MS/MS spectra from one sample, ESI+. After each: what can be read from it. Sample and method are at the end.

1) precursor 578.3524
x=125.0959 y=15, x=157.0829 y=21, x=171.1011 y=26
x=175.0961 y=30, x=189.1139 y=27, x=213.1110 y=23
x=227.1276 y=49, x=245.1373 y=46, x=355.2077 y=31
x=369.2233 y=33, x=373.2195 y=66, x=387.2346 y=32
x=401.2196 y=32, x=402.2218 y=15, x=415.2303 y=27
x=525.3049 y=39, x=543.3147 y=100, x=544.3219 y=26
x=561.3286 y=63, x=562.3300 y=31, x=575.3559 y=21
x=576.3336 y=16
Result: Ion formula C28H52NO11+; adduct and structure open. Estimated probability 0.93. Retention time: 5.2 min.
Fragment ions: 561.3286: C28H49O11+ loss of NH3 | 544.3219: C28H48O10+• | 543.3147: C28H47O10+ loss of H2O + NH3 | 525.3049: C28H45O9+ loss of 2 H2O + NH3 | 415.2303: C21H35O8+ | 401.2196: C20H33O8+ | 387.2346: C20H35O7+ | 373.2195: C19H33O7+ | 245.1373: C12H21O5+ | 227.1276: C12H19O4+ | 213.1110: C11H17O4+ | 189.1139: C12H15NO+• | 175.0961: C8H15O4+ | 171.1011: C9H15O3+ | 125.0959: C8H13O+

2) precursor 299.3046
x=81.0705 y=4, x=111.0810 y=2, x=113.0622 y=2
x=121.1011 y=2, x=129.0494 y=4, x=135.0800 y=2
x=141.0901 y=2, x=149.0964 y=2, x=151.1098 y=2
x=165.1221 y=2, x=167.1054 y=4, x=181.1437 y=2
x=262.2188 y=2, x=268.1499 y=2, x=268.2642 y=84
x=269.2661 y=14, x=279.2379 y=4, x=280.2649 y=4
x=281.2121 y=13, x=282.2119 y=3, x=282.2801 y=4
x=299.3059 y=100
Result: Likely formula C18H38N2O ([M+H]+, ion C18H39N2O+). Estimated probability 0.92. Retention time: 5.5 min.
Fragment ions: 299.3059: C18H39N2O+ (precursor) | 282.2801: C18H36NO+ loss of NH3 | 268.2642: C17H34NO+ loss of CH5N | 81.0705: C6H9+

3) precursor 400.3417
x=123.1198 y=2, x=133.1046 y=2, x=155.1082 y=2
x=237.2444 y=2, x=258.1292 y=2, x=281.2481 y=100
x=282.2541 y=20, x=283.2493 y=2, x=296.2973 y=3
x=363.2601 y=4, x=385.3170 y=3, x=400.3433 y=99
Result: Ion formula C23H46NO4+; adduct and structure open. Estimated probability 0.99. Retention time: 6.0 min.
Fragment ions: 400.3433: C23H46NO4+ (precursor) | 281.2481: C18H33O2+
Structure candidates for C23H46NO4 [M]+, most likely first: 2-[(3S)-3-acetyloxyhexadecanoyl]oxyethyl-trimethylazanium, CCCCCCCCCCCCCC(CC(=O)OCC[N+](C)(C)C)OC(C)=O: 0.29 | CCCCCCC=CCCCCCCCC(=O)OCC[N+](C)(CCO)CCO: 0.04 | other: 0.67

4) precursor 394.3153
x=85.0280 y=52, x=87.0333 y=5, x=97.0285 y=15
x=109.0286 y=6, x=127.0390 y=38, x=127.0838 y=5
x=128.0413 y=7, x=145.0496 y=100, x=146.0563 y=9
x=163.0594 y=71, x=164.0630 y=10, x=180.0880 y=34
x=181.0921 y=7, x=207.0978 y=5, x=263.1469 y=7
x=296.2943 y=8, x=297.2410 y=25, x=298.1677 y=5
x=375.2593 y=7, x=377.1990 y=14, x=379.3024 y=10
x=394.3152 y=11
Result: Ion formula C20H44NO6+; adduct and structure open. Estimated probability 0.99. Retention time: 6.1 min.
Fragment ions: 394.3152: C20H44NO6+ (precursor) | 297.2410: C18H33O3+ loss of C2H11NO3 | 296.2943: C19H38NO+ loss of CH6O5 | 180.0880: C6H14NO5+ | 163.0594: C6H11O5+ | 145.0496: C6H9O4+ | 127.0390: C6H7O3+ | 109.0286: C6H5O2+ | 97.0285: C5H5O2+ | 85.0280: C4H5O2+

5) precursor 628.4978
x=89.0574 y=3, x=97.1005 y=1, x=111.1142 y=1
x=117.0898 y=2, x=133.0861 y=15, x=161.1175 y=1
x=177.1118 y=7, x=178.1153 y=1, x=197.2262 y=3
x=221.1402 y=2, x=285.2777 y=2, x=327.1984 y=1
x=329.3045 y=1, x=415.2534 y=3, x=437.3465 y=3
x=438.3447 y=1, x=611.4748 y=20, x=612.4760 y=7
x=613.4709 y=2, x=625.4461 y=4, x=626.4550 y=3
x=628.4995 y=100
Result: Likely formula C32H66O10 ([M+NH4]+, ion C32H70NO10+). Estimated probability 0.93. Retention time: 7.5 min.
Fragment ions: 628.4995: C32H70NO10+ (precursor) | 611.4748: C32H67O10+ loss of NH3 | 438.3447: C22H48NO7+ | 437.3465: C23H49O7+ | 415.2534: C18H39O10+ | 329.3045: C20H41O3+ | 285.2777: C18H37O2+ | 221.1402: C13H19NO2+• | 197.2262: C14H29+ | 177.1118: C8H17O4+ | 161.1175: C8H17O3+ | 133.0861: C6H13O3+ | 117.0898: C6H13O2+ | 97.1005: C7H13+
Structure candidates for C32H66O10 [M+NH4]+, most likely first: CCCCCCCCCCCCCCOCCOCCOCCOCCOCCOCCOCCOCCOCCO: 0.47 | other: 0.53

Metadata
Source given for the study: Homo sapiens
Instrument: maXis
Preparation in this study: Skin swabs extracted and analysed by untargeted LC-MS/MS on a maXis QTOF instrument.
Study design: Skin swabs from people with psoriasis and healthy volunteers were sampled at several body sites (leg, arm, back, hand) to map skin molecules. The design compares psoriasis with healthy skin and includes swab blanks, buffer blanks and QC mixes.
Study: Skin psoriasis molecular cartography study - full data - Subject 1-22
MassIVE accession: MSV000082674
